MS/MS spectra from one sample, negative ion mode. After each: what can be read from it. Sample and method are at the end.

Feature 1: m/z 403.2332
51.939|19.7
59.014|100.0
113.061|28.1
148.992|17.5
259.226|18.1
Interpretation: The ion is C20H35O8-. Observed at 36 s. Energy setting: 30.
Fragment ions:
  59.014 = C2H3O2-
  113.061 = C6H9O2-

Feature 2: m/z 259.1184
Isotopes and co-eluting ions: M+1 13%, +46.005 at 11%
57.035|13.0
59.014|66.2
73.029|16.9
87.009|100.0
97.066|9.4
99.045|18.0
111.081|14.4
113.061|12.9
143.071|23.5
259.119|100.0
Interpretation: The ion is C12H19O6-. Observed at 29 s. Energy setting: 30.
Fragment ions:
  57.035 = C3H5O-
  59.014 = C2H3O2-
  73.029 = C3H5O2-
  87.009 = C3H3O3-
  97.066 = C6H9O-
  99.045 = C5H7O2-
  111.081 = C7H11O-
  113.061 = C6H9O2-
  143.071 = C7H11O3-
  259.119 = precursor

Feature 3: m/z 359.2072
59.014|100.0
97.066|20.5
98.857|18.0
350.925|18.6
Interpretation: The ion is C18H31O7-. Observed at 30 s. Energy setting: 30.
Fragment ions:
  59.014 = C2H3O2-
  97.066 = C6H9O-

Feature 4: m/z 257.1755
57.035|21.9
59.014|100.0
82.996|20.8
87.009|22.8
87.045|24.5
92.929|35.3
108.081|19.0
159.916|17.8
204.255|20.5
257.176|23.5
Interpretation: C14H25O4-; most likely C14H26O4 as [M-H]-. No structure assigned. Observed at 44 s. Energy setting: 30.
Fragment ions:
  57.035 = C3H5O-
  59.014 = C2H3O2-
  87.009 = C3H3O3-
  87.045 = C4H7O2-
  257.176 = precursor

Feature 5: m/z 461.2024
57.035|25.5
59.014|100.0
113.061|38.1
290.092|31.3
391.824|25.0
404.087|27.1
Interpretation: The ion is C21H33O11-. Observed at 32 s. Energy setting: 30.
Fragment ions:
  57.035 = C3H5O-
  59.014 = C2H3O2-
  113.061 = C6H9O2-

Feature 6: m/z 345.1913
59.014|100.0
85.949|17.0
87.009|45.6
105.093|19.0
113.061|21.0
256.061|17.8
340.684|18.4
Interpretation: The ion is C17H29O7-. Observed at 34 s. Energy setting: 30.
Fragment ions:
  59.014 = C2H3O2-
  87.009 = C3H3O3-
  113.061 = C6H9O2-

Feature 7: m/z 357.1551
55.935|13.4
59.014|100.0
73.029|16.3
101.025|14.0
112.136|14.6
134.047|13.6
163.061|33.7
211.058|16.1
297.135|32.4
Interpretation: The ion is C17H25O8-. Observed at 47 s. Energy setting: 30.
Fragment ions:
  59.014 = C2H3O2-
  73.029 = C3H5O2-
  101.025 = C4H5O3-
  163.061 = C6H11O5-
  297.135 = C15H21O6-

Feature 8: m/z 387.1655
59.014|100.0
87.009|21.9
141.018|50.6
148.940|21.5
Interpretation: The ion is C18H27O9-. Observed at 30 s. Energy setting: 30.
Fragment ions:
  59.014 = C2H3O2-
  87.009 = C3H3O3-

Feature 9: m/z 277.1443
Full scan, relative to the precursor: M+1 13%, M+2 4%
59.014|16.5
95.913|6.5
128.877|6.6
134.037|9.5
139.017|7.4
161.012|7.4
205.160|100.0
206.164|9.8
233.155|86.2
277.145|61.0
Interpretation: C16H21O4-; most likely C16H22O4 as [M-H]-. No structure assigned. Observed at 61 s. Energy setting: 30.
Fragment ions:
  59.014 = C2H3O2-
  205.160 = C14H21O-
  233.155 = C15H21O2-
  277.145 = precursor
Structure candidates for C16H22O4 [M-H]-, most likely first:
  CC1(C)CCCC2(C)C3C(=CCC12)C(=O)OC3OC=O, p=12%
  Octyl hydrogen phthalate, CCCCCCCCOC(=O)c1ccccc1C(=O)O, p=3%
  CC1=C(C(=O)C(=O)O)C(C)(C=O)CC2CC(C)(C)CC12, p=3%
  other, p=82%

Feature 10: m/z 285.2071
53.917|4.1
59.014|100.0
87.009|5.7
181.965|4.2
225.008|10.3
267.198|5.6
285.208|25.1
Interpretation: The ion is C16H29O4-. Observed at 54 s. Energy setting: 30.
Fragment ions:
  59.014 = C2H3O2-
  87.009 = C3H3O3-
  285.208 = precursor

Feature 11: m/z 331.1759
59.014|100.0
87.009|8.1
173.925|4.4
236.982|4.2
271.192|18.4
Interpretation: The ion is C16H27O7-. Observed at 48 s. Energy setting: 30.
Fragment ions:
  59.014 = C2H3O2-
  87.009 = C3H3O3-

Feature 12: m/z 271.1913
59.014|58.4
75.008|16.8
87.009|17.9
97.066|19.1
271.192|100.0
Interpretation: The ion is C15H27O4-. Observed at 52 s. Energy setting: 30.
Fragment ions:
  59.014 = C2H3O2-
  75.008 = C2H3O3-
  87.009 = C3H3O3-
  97.066 = C6H9O-
  271.192 = precursor

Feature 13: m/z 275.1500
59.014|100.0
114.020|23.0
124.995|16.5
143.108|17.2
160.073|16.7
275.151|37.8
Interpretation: The ion is C13H23O6-. Observed at 51 s. Energy setting: 30.
Fragment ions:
  59.014 = C2H3O2-
  143.108 = C8H15O2-
  275.151 = precursor

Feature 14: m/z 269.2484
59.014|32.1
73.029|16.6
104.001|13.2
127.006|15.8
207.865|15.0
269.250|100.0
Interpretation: The ion is C17H33O2-. Observed at 59 s. Energy setting: 30.
Fragment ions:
  59.014 = C2H3O2-
  73.029 = C3H5O2-
  269.250 = precursor

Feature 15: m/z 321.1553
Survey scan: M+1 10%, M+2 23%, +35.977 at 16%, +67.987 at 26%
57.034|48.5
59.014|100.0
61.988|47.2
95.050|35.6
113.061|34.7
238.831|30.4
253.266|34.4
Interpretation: The ion is C14H25O8-. Observed at 17 s. Energy setting: 30.
Fragment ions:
  57.034 = C3H5O-
  59.014 = C2H3O2-
  95.050 = C6H7O-
  113.061 = C6H9O2-

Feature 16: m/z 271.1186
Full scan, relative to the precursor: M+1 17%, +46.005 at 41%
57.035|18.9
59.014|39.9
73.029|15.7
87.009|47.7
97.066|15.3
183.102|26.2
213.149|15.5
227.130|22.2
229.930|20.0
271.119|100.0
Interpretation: The ion is C13H19O6-. Observed at 21 s. Energy setting: 30.
Fragment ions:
  57.035 = C3H5O-
  59.014 = C2H3O2-
  73.029 = C3H5O2-
  87.009 = C3H3O3-
  97.066 = C6H9O-
  183.102 = C10H15O3-
  227.130 = C12H19O4-
  271.119 = precursor

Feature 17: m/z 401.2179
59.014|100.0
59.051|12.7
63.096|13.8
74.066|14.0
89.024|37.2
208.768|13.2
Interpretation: The ion is C20H33O8-. Observed at 54 s. Energy setting: 30.
Fragment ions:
  59.014 = C2H3O2-
  59.051 = C3H7O-
  89.024 = C3H5O3-

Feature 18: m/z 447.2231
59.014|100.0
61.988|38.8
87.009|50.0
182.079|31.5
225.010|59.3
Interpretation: The ion is C21H35O10-. Observed at 56 s. Energy setting: 30.
Fragment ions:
  59.014 = C2H3O2-
  87.009 = C3H3O3-

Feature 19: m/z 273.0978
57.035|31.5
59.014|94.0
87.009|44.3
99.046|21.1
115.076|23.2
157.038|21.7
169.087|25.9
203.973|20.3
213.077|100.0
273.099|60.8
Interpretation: The ion is C12H17O7-. Observed at 63 s. Energy setting: 30.
Fragment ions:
  57.035 = C3H5O-
  59.014 = C2H3O2-
  87.009 = C3H3O3-
  99.046 = C5H7O2-
  115.076 = C6H11O2-
  169.087 = C9H13O3-
  213.077 = C10H13O5-
  273.099 = precursor

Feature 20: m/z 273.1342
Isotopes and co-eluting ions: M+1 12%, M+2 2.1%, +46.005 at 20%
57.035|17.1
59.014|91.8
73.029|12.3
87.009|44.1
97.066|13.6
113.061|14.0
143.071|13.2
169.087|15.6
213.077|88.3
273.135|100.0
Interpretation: The ion is C13H21O6-. Observed at 31 s. Energy setting: 30.
Fragment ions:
  57.035 = C3H5O-
  59.014 = C2H3O2-
  73.029 = C3H5O2-
  87.009 = C3H3O3-
  97.066 = C6H9O-
  113.061 = C6H9O2-
  143.071 = C7H11O3-
  169.087 = C9H13O3-
  213.077 = C10H13O5-
  273.135 = precursor

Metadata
Acquired on: Thermo Orbitrap ID-X Tribrid
Run type: pooled QC
Method: negative mode lipidomics, C18
Run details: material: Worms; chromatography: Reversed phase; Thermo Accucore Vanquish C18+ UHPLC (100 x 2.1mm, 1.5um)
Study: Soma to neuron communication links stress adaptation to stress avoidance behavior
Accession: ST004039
